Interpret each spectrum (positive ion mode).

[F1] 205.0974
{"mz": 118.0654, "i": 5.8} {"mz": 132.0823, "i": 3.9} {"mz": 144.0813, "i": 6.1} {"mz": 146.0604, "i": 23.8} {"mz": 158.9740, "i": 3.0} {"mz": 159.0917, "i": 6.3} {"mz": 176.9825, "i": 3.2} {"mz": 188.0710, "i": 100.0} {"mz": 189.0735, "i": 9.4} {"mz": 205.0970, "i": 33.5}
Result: [M+H]+, C11H12N2O2, NC(Cc1c[nH]c2ccccc12)C(=O)O, Tryptophan [level 2] Ambiguous: O=C(O)CNCc1c[nH]c2ccccc12 fits too. Class: Organoheterocyclic compounds / Indoles and derivatives. tR 2.7 min.
Assigned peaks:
205.0970 C11H13N2O2+ precursor
188.0710 C11H10NO2+ (NH3 lost)
159.0917 C10H11N2+ (CH2O2 lost)
146.0604 C9H8NO+ (C2H5NO lost)
144.0813 C10H10N+ (CH3NO2 lost)
118.0654 C8H8N+ (C3H5NO2 lost)

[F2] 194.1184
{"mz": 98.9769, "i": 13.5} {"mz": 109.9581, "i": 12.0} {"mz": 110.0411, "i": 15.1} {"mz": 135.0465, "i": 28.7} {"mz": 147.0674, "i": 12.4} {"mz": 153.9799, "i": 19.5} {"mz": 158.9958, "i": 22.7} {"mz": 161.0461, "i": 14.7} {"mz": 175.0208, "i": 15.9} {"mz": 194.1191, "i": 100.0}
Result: Unassigned. tR 2.8 min.

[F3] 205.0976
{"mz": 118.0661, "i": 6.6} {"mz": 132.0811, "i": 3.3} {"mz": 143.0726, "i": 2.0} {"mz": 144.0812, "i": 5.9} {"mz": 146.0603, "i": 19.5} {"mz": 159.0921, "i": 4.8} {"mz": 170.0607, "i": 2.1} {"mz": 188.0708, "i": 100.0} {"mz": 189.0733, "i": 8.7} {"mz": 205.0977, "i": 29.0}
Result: Level 2: Tryptophan | C11H12N2O2 | [M+H]+ | NC(Cc1c[nH]c2ccccc12)C(=O)O The spectrum does not separate it from O=C(O)CNCc1c[nH]c2ccccc12. Belongs to Organoheterocyclic compounds > Indoles and derivatives. tR 2.9 min.
Assigned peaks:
205.0977 C11H13N2O2+ precursor
188.0708 C11H10NO2+ (NH3 lost)
170.0607 C11H8NO+ (H2O + NH3 lost)
159.0921 C10H11N2+ (CH2O2 lost)
146.0603 C9H8NO+ (C2H5NO lost)
144.0812 C10H10N+ (CH3NO2 lost)
132.0811 C9H10N+ (C2H3NO2 lost)
118.0661 C8H8N+ (C3H5NO2 lost)

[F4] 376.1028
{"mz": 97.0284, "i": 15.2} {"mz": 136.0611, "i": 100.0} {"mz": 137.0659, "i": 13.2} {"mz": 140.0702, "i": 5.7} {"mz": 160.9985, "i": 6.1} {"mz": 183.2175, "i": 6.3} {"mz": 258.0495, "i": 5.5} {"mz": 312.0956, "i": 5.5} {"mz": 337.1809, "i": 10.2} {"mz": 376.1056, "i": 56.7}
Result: No confident match or formula. tR 3.0 min.

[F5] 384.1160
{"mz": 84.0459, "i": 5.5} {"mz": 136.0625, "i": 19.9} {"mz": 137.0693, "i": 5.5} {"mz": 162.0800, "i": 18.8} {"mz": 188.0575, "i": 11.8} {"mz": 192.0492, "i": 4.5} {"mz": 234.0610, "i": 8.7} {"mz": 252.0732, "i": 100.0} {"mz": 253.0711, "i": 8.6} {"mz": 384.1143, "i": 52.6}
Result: C14H17N5O8, [M+H]+: S-N6-succinyladenosine or an isomer (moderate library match). O=C(O)CC(Nc1ncnc2c1ncn2C1OC(CO)C(O)C1O)C(=O)O. Belongs to Nucleosides, nucleotides, and analogues > Purine nucleosides. tR 3.3 min.
Assigned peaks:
384.1143 C14H18N5O8+ precursor
252.0732 C9H10N5O4+
234.0610 C8H12NO7+
188.0575 C8H6N5O+
136.0625 C5H6N5+

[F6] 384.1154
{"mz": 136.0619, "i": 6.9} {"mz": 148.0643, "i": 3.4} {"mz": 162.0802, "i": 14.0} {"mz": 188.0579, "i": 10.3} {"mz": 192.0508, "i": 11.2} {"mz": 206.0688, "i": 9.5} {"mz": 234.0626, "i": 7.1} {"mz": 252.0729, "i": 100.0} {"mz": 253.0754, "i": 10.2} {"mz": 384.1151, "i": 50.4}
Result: S-N6-succinyladenosine, C14H17N5O8, [M+H]+, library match (level 2). SMILES n1(C2OC(CO)C(O)C2O)cnc2c(NC(CC(=O)O)C(=O)O)ncnc21. Class: Nucleosides, nucleotides, and analogues / Purine nucleosides. tR 3.3 min.
Assigned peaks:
384.1151 C14H18N5O8+ precursor
252.0729 C9H10N5O4+ from *n1cnc2c(NC(CC(=O)O)C(=O)O)ncnc21
234.0626 C9H8N5O3+
188.0579 C10H8N2O2+•
136.0619 C5H6N5+ protonated adenine

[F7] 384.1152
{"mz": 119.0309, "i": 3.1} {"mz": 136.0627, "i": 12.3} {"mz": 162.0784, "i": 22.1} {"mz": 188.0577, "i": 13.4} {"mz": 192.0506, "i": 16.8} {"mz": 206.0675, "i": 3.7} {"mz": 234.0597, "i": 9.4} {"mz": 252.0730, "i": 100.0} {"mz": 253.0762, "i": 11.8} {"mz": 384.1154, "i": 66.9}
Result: Neutral formula C14H17N5O8 ([M+H]+); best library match S-N6-succinyladenosine, SMILES O=C(O)CC(Nc1ncnc2c1ncn2C1OC(CO)C(O)C1O)C(=O)O. Belongs to Nucleosides, nucleotides, and analogues / Purine nucleosides. tR 3.3 min.
Assigned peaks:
384.1154 C14H18N5O8+ precursor
252.0730 C9H10N5O4+ from *n1cnc2c(NC(CC(=O)O)C(=O)O)ncnc21
206.0675 C8H8N5O2+
192.0506 C6H10NO6+
162.0784 C7H8N5+

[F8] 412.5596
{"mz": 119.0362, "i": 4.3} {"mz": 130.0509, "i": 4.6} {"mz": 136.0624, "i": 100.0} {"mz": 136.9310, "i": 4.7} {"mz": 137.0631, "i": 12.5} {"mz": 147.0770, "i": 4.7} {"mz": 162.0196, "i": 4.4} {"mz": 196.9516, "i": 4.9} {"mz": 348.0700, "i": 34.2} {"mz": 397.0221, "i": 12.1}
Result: Unknown. tR 3.7 min.

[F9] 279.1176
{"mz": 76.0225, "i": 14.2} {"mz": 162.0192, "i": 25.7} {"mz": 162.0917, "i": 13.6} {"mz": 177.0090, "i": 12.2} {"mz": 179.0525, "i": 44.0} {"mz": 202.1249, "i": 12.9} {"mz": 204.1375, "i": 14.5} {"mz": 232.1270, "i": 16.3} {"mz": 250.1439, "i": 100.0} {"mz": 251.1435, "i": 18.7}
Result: Not annotated. tR 3.9 min.

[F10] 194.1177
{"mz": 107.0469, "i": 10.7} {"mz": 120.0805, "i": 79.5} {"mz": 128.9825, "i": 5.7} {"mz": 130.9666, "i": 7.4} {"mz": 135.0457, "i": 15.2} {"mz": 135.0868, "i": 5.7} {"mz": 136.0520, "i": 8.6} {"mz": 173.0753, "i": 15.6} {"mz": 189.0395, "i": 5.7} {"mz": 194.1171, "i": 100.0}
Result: Ion C11H16NO2+, likely [M+H]+ of C11H15NO2; structure open. Confidence 0.99. tR 3.9 min.
Candidates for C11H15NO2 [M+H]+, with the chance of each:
Ethyl L-phenylalanate, CCOC(=O)C(N)Cc1ccccc1 (0.39)
something else (0.61)
Assigned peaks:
194.1171 C11H16NO2+ precursor
136.0520 C8H8O2+•
120.0805 C8H10N+ (C3H6O2 lost)

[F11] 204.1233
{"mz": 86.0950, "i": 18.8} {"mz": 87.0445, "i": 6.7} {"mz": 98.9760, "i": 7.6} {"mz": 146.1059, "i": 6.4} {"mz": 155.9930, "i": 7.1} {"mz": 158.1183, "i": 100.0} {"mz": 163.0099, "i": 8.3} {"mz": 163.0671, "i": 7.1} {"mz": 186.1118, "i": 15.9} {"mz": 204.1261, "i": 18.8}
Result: Ion formula C9H18NO4+; adduct and structure open. Class: Carboxylic acids and derivatives. Confidence 1.00. tR 4.1 min.
Assigned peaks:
186.1118 C9H16NO3+ (H2O lost)
158.1183 C8H16NO2+ (CH2O2 lost)
87.0445 C4H7O2+

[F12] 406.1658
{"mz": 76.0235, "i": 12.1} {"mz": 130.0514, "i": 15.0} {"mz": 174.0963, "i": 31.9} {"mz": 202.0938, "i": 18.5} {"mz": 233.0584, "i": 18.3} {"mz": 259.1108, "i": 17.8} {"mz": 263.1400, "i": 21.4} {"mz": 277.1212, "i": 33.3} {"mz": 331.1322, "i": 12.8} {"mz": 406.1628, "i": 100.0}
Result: No annotation. tR 4.6 min.

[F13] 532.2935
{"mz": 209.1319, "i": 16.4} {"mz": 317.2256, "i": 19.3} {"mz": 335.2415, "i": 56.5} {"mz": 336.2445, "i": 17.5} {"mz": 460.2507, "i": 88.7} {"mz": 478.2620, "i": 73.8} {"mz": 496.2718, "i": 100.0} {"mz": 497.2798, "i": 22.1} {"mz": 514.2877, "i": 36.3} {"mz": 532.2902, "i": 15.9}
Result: Ion C26H46NO8S+, likely [M+H]+ of C26H45NO8S; structure open. Class: Steroids and steroid derivatives. Confidence 0.94. tR 4.9 min.
Assigned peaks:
532.2902 C26H46NO8S+ precursor
497.2798 C26H43NO6S+•
496.2718 C26H42NO6S+ (2 H2O lost)
478.2620 C26H40NO5S+ (3 H2O lost)
460.2507 C26H38NO4S+ (H8O4 lost)
317.2256 C24H29+
209.1319 C16H17+

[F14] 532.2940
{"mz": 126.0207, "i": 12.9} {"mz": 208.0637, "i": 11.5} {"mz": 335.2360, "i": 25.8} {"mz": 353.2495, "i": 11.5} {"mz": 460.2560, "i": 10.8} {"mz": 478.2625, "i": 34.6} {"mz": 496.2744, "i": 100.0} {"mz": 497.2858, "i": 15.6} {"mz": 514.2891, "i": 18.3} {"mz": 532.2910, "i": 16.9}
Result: Ion C26H46NO8S+, likely [M+H]+ of C26H45NO8S; structure open. Class: Steroids and steroid derivatives. Confidence 0.91. tR 5.0 min.
Assigned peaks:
532.2910 C26H46NO8S+ precursor
496.2744 C26H42NO6S+ (2 H2O lost)
478.2625 C26H40NO5S+ (3 H2O lost)
353.2495 C21H37O2S+
335.2360 C24H31O+
208.0637 C7H14NO4S+

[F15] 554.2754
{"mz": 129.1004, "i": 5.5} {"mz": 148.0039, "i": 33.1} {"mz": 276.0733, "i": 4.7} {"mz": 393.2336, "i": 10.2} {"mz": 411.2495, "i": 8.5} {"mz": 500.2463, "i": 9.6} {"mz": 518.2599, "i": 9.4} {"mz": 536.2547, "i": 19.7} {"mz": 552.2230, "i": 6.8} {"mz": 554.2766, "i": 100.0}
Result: Ion formula C26H45NNaO8S+; adduct and structure open. Class: Steroids and steroid derivatives. Confidence 0.97. tR 5.0 min.
Assigned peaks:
554.2766 C26H45NNaO8S+ precursor
393.2336 C22H35NO3S+•

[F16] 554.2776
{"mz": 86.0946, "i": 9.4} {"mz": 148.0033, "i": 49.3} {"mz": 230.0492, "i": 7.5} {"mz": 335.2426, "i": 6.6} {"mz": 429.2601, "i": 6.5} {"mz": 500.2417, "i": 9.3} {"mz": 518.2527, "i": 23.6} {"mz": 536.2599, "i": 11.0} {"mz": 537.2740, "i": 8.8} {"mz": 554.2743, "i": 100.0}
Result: Ion formula C26H45NNaO8S+; adduct and structure open. Class: Steroids and steroid derivatives. Confidence 0.97. tR 5.0 min.
Assigned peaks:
554.2743 C26H45NNaO8S+ precursor
537.2740 C26H44NNaO7S+•
429.2601 C24H38NaO5+
335.2426 C17H35O6+
230.0492 C9H12NO4S+

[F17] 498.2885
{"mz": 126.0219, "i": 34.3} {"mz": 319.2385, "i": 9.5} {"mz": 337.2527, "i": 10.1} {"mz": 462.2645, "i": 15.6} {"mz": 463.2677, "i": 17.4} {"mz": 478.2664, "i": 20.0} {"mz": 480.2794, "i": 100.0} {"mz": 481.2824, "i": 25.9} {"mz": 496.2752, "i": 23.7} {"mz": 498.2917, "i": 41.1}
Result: Ion formula C26H44NO6S+; adduct and structure open. Class: Steroids and steroid derivatives. May be an in-source fragment. Confidence 1.00. tR 5.5 min.
Assigned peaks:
498.2917 C26H44NO6S+ precursor
480.2794 C26H42NO5S+ (H2O lost)
337.2527 C24H33O+
126.0219 C2H8NO3S+

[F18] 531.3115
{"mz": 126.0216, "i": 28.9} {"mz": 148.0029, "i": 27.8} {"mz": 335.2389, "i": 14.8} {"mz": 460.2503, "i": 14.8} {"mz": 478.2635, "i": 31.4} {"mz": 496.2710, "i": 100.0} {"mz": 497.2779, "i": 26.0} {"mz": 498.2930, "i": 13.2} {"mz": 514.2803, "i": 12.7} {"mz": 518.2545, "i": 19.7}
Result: Ion C26H47N2O7S+, likely [M+NH4]+ of C26H43NO7S; structure open. Class: Steroids and steroid derivatives. Confidence 0.91. tR 5.6 min.
Candidates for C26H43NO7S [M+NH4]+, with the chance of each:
7-oxo-taurodeoxycholate, CC(CCC(=O)NCCS(=O)(=O)O)C1CCC2C3C(=O)CC4CC(O)CCC4(C)C3CC(O)C12C (0.17)
CC(CCC(=O)NCCS(=O)(=O)O)C1CCC2C3C(=O)C(O)C4CC(O)CCC4(C)C3CCC12C (in silico) (0.04)
something else (0.79)
Assigned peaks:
496.2710 C26H42NO6S+ (H2O + NH3 lost)
478.2635 C26H40NO5S+ (2 H2O + NH3 lost)
460.2503 C26H38NO4S+ (H9NO3 lost)
335.2389 C21H35OS+
126.0216 C2H8NO3S+

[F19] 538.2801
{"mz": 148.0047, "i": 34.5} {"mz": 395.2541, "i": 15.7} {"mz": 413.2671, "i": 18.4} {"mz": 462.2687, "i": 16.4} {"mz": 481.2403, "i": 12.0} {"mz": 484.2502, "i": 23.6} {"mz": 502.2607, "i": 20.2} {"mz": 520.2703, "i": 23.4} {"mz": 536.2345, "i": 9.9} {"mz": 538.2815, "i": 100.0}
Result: Tentative: Taurocholic acid (C26H45NO7S, [M+Na]+), CC(CCC(=O)NCCS(=O)(=O)O)C1CCC2C3C(O)CC4CC(O)CCC4(C)C3CC(O)C12C, or a close isomer. Class: Lipids and lipid-like molecules > Steroids and steroid derivatives. tR 5.9 min.
Assigned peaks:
538.2815 C26H45NNaO7S+ precursor
520.2703 C26H43NNaO6S+ (H2O lost)
462.2687 C26H40NO4S+ (H5NaO3 lost)
413.2671 C24H38NaO4+
148.0047 C2H7NNaO3S+

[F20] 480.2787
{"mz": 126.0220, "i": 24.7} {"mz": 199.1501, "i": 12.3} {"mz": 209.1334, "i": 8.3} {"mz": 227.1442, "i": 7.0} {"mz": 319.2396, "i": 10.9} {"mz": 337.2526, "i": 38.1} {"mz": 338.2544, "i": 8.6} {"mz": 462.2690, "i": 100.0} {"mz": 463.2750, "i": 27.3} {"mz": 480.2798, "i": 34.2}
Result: Ion formula C26H42NO5S+; adduct and structure open. Class: Steroids and steroid derivatives. May be an in-source fragment. Confidence 1.00. tR 5.9 min.
Assigned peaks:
480.2798 C26H42NO5S+ precursor
462.2690 C26H40NO4S+ (H2O lost)
337.2526 C24H33O+
227.1442 C16H19O+
209.1334 C16H17+
126.0220 C2H8NO3S+

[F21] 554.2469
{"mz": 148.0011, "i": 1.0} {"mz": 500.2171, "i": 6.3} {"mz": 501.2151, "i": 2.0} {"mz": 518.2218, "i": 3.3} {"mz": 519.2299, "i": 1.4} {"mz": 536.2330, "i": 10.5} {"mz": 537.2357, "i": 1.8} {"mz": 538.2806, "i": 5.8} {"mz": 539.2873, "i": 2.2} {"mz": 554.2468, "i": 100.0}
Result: No annotation. tR 6.0 min.

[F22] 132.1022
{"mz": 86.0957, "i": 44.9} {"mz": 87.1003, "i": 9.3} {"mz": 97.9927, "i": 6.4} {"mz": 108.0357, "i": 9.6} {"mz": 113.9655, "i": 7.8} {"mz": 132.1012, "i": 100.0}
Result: Ion C6H14NO2+, likely [M+H]+ of C6H13NO2; structure open. Class: Carboxylic acids and derivatives. Confidence 0.96. tR 6.2 min.
Candidates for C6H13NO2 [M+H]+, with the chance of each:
Leucine, CC(C)CC(N)C(=O)O (0.27)
Isoleucine, CCC(C)C(N)C(=O)O (0.04)
something else (0.69)
Assigned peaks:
132.1012 C6H14NO2+ precursor
86.0957 C5H12N+ (CH2O2 lost)

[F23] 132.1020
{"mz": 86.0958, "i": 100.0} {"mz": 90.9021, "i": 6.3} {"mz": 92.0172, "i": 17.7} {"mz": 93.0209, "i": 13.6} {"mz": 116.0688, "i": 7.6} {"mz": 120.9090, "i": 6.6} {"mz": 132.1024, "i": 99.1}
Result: Ion C6H14NO2+, likely [M+H]+ of C6H13NO2; structure open. Class: Carboxylic acids and derivatives. Confidence 0.99. tR 6.2 min.
Candidates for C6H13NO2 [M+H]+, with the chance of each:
Isoleucine, CCC(C)C(N)C(=O)O (0.15)
Leucine, CC(C)CC(N)C(=O)O (0.05)
something else (0.80)
Assigned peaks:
132.1024 C6H14NO2+ precursor
86.0958 C5H12N+ (CH2O2 lost)

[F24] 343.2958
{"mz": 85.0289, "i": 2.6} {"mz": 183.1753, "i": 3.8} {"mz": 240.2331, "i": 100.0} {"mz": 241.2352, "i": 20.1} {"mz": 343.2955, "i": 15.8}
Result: Ion formula C19H39N2O3+; adduct and structure open. Class: Carboxylic acids and derivatives. Confidence 1.00. tR 6.8 min.
Assigned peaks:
343.2955 C19H39N2O3+ precursor
240.2331 C15H30NO+

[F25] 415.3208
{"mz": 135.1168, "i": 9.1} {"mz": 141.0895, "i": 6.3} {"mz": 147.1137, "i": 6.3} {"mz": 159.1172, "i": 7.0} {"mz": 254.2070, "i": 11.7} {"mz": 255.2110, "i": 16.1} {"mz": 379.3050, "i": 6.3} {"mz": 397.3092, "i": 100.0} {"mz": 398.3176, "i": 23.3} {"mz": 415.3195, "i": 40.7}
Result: Ion formula C27H43O3+; adduct and structure open. Class: Steroids and steroid derivatives. Confidence 1.00. tR 7.0 min.
Assigned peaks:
415.3195 C27H43O3+ precursor
398.3176 C27H42O2+•
397.3092 C27H41O2+ (H2O lost)
255.2110 C19H27+
159.1172 C12H15+
135.1168 C10H15+

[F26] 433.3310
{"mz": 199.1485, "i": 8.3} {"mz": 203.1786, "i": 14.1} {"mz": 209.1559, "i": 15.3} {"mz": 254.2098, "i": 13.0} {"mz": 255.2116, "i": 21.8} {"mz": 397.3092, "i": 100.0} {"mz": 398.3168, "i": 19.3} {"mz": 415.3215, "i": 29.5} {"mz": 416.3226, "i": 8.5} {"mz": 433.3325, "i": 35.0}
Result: Ion formula C27H45O4+; adduct and structure open. Class: Steroids and steroid derivatives. Confidence 1.00. tR 7.0 min.
Assigned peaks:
433.3325 C27H45O4+ precursor
415.3215 C27H43O3+ (H2O lost)
398.3168 C27H42O2+•
397.3092 C27H41O2+ (2 H2O lost)
255.2116 C19H27+
203.1786 C15H23+
199.1485 C15H19+

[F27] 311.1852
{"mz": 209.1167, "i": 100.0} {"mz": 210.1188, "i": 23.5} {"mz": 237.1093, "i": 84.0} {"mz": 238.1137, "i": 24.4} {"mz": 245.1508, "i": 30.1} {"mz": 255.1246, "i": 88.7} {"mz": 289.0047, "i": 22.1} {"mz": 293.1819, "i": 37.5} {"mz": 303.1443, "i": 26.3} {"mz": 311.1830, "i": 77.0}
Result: Unknown. tR 7.1 min.

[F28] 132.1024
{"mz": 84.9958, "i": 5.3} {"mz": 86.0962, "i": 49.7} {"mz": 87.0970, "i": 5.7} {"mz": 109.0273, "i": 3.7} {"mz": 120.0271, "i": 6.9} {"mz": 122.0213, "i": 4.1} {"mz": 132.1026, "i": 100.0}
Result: Ion C6H14NO2+, likely [M+H]+ of C6H13NO2; structure open. Class: Carboxylic acids and derivatives. Confidence 0.98. tR 7.3 min.
Candidates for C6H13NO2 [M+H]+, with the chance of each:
Leucine, CC(C)CC(N)C(=O)O (0.30)
Isoleucine, CCC(C)C(N)C(=O)O (0.04)
something else (0.66)
Assigned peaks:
132.1026 C6H14NO2+ precursor
86.0962 C5H12N+ (CH2O2 lost)

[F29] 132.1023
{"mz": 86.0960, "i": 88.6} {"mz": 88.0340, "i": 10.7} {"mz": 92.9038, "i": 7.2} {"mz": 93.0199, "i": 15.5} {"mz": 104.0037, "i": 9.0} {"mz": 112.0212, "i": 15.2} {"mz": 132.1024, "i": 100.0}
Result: Ion C6H14NO2+, likely [M+H]+ of C6H13NO2; structure open. Class: Carboxylic acids and derivatives. Confidence 0.98. tR 7.3 min.
Candidates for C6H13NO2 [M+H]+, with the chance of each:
Isoleucine, CCC(C)C(N)C(=O)O (0.18)
Leucine, CC(C)CC(N)C(=O)O (0.06)
something else (0.76)
Assigned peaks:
132.1024 C6H14NO2+ precursor
86.0960 C5H12N+ (CH2O2 lost)

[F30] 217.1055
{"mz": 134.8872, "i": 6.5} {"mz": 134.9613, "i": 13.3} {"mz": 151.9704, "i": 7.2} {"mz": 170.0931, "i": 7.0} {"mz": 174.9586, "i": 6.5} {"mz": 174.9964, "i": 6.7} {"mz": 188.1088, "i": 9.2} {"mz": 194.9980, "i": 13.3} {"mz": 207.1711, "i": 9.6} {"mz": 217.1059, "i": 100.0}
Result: No annotation. tR 7.4 min.

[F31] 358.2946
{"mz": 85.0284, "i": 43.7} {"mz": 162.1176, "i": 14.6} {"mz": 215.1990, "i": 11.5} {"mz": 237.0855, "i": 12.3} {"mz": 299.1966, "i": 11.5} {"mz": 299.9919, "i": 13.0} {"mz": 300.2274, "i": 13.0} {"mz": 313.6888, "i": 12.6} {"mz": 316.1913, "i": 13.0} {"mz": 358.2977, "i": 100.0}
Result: Unassigned. tR 7.5 min.

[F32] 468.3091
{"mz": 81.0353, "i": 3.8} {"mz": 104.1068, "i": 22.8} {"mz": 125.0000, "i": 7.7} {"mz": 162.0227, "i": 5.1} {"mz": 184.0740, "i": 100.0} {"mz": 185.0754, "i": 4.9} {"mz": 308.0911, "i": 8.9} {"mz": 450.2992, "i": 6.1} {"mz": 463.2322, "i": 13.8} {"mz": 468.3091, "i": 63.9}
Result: Lipid: LPC 14:0 (C22H46NO7P, [M+H]+). tR 7.7 min.
Assigned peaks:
468.3091 C22H47NO7P+ precursor
450.2992 C22H45NO6P+ (H2O lost)
184.0740 C5H15NO4P+
125.0000 C2H6O4P+
104.1068 C5H14NO+

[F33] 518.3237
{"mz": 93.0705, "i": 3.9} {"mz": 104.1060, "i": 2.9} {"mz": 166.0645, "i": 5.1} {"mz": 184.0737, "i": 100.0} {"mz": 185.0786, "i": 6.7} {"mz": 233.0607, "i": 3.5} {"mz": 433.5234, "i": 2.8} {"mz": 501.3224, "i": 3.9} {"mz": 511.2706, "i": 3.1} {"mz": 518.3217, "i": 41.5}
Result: lysophosphatidylcholine; LPC 18:3; C26H48NO7P; [M+H]+. Double-bond position and branching are not determined. tR 7.8 min.
Assigned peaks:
518.3217 C26H49NO7P+ precursor
184.0737 C5H15NO4P+
166.0645 C12H8N+

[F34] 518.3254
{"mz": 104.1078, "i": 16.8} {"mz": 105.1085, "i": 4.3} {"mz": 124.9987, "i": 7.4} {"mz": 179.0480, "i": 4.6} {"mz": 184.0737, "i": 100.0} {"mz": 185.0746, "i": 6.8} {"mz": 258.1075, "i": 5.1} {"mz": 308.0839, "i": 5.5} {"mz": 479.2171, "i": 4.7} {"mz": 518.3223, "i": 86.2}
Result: [M+H]+ of LPC 18:3, C26H48NO7P (rule-based lipid annotation). tR 7.8 min.
Assigned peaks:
518.3223 C26H49NO7P+ precursor
184.0737 C5H15NO4P+
104.1078 C5H14NO+

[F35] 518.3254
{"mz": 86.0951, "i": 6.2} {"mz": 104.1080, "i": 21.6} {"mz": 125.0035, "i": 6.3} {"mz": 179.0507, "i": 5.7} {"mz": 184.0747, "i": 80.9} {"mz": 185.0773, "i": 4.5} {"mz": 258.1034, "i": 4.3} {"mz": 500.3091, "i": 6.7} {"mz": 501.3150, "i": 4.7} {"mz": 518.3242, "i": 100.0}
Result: LPC 18:3, C26H48NO7P, [M+H]+; lysophosphatidylcholine by its class-specific fragments. tR 7.8 min.

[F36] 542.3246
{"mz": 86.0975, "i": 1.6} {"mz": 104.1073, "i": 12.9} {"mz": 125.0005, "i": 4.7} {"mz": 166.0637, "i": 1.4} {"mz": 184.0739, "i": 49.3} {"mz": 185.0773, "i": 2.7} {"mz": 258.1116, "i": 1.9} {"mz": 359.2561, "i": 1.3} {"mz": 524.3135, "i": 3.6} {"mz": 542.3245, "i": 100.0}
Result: [M+H]+ of LPC 20:5, C28H48NO7P (rule-based lipid annotation). tR 7.9 min.
Assigned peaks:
542.3245 C28H49NO7P+ precursor
524.3135 C28H47NO6P+ (H2O lost)
184.0739 C5H15NO4P+
125.0005 C2H6O4P+
104.1073 C5H14NO+

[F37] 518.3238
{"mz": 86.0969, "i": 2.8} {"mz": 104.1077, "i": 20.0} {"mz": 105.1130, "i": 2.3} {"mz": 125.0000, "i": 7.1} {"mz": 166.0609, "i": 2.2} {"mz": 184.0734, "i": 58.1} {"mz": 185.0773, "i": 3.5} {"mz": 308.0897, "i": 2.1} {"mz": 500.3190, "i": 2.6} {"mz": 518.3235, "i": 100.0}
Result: Level 3: LPC 18:3 | C26H48NO7P | [M+H]+. tR 7.9 min.
Assigned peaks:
518.3235 C26H49NO7P+ precursor
184.0734 C5H15NO4P+
125.0000 C2H6O4P+
104.1077 C5H14NO+
86.0969 C5H12N+

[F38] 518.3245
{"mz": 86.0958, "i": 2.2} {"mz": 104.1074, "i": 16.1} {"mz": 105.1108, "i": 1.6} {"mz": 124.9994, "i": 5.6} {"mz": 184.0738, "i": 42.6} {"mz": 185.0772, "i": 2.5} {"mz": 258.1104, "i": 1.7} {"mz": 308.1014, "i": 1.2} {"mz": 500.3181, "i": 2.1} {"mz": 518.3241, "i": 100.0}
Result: Level 3: LPC 18:3 | C26H48NO7P | [M+H]+. The chain is known only by its carbons and double bonds. tR 7.9 min.
Assigned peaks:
518.3241 C26H49NO7P+ precursor
258.1104 C8H21NO6P+
184.0738 C5H15NO4P+
124.9994 C2H6O4P+
104.1074 C5H14NO+
86.0958 C5H12N+

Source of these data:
Source: Mus musculus
Instrument: Bruker impact HD (Q-TOF)
Study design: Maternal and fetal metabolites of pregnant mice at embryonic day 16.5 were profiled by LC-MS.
This injection: time: embryonic day 16.5
Study: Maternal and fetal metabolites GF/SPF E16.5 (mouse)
